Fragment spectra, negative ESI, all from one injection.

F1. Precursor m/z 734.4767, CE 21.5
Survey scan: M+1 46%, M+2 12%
277.217; 100 "C18H29O2-" / 734.476; 27 "C41H69NO8P- (precursor)" / 474.262; 6 "C23H41NO7P-" / 279.233; 6 "C18H31O2-" / 275.202; 4 "C18H27O2-"
ID: Lipid: PE 18:3_18:3 (C41H70NO8P, [M-H]-). Eluted at 583 s.

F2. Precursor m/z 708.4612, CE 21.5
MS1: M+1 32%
277.217; 100 "C18H29O2-" / 279.233; 89 "C18H31O2-" / 708.463; 72 "C39H67NO8P- (precursor)" / 251.201; 64 "C16H27O2-" / 249.187; 54 /
631.701; 9 / 157.090; 8
ID: C39H67NO8P-; most likely C39H68NO8P as [M-H]-. No structure assigned. Class: Glycerophospholipids. (p = 1.00). Eluted at 561 s.

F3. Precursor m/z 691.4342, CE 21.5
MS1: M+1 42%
413.210; 100 "C21H34O6P-" / 277.217; 100 "C18H29O2-" / 691.436; 49 "C39H64O8P- (precursor)" / 152.995; 37 / 431.220; 36 "C21H36O7P-" /
78.957; 20 / 112.984; 3 / 96.968; 3 / 279.233; 2 / 415.225; 2 /
645.281; 2 / 631.493; 2
ID: Head-group and chain ions give phosphatidic acid: PA 18:3_18:3, C39H65O8P, [M-H]-. Eluted at 578 s.

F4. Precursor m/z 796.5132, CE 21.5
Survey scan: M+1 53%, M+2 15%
736.492; 100 "C41H71NO8P- loss of C2H4O2" / 279.233; 48 "C18H31O2-" / 277.217; 32 "C18H29O2-" / 249.186; 29 "C16H25O2-" / 251.201; 20 "C16H27O2-" /
474.262; 4 / 614.003; 2 / 268.084; 2
ID: phosphatidylcholine; PC 34:5; C42H74NO8P; [M+HCOO]-. Sum composition; the individual chains are not resolved. Eluted at 551 s.

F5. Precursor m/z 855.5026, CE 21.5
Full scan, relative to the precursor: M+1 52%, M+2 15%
855.503; 100 "C45H76O13P- (precursor)" / 241.012; 7 "C6H10O8P-" / 95.059; 6 / 415.225; 5 "C21H36O6P-" / 577.278; 4 "C27H46O11P-" /
279.233; 4 "C18H31O2-" / 277.217; 3 "C18H29O2-" / 575.262; 3 "C27H44O11P-" / 413.210; 2 "C21H34O6P-" / 95.052; 1 /
152.995; 1 / 223.001; 1 "C6H8O7P-" / 297.037; 1 "C9H14O9P-"
ID: Lipid: PI 18:2_18:3 (C45H77O13P, [M-H]-). Double-bond positions are not determined. Eluted at 580 s.

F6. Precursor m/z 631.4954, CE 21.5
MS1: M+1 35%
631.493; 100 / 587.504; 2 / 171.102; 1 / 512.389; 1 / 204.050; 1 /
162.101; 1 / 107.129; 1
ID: Unknown. Eluted at 582 s.

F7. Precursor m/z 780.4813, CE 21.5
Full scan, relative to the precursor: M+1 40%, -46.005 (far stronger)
693.450; 100 "C39H66O8P- loss of C3H5NO2" / 415.226; 49 "C21H36O6P-" / 413.209; 43 "C21H34O6P-" / 780.481; 33 "C42H71NO10P- (precursor)" / 279.233; 25 "C18H31O2-" /
277.217; 21 "C18H29O2-" / 152.995; 15 / 433.237; 13 "C24H36NO4P-•" / 431.220; 13 "C21H36O7P-" / 78.957; 11 /
77.052; 5 / 219.032; 2
ID: Head-group and chain ions give phosphatidylserine: PS 18:2_18:3, C42H72NO10P, [M-H]-. Eluted at 580 s.

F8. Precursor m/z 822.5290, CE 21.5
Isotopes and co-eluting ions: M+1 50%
277.217; 100 "C18H29O2-" / 762.508; 76 "C43H73NO8P- loss of C2H4O2" / 502.294; 7 "C25H45NO7P-" / 275.202; 4 "C18H27O2-" / 279.233; 3 /
484.283; 2
ID: Lipid: PC 18:3_18:3 (C44H76NO8P, [M+HCOO]-). Eluted at 566 s.

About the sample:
Organism: Solanum lycopersicum
Instrument: Thermo Q Exactive Plus Orbitrap
Study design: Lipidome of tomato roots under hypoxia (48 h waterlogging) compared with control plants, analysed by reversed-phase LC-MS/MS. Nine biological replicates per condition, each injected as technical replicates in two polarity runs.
Run details: treatment: hypoxia (48 h waterlogging); material: roots; method: C30 reversed phase, negative mode; strain: Moneymaker; extract: isopropanol/chloroform/methanol lipid extraction
Project: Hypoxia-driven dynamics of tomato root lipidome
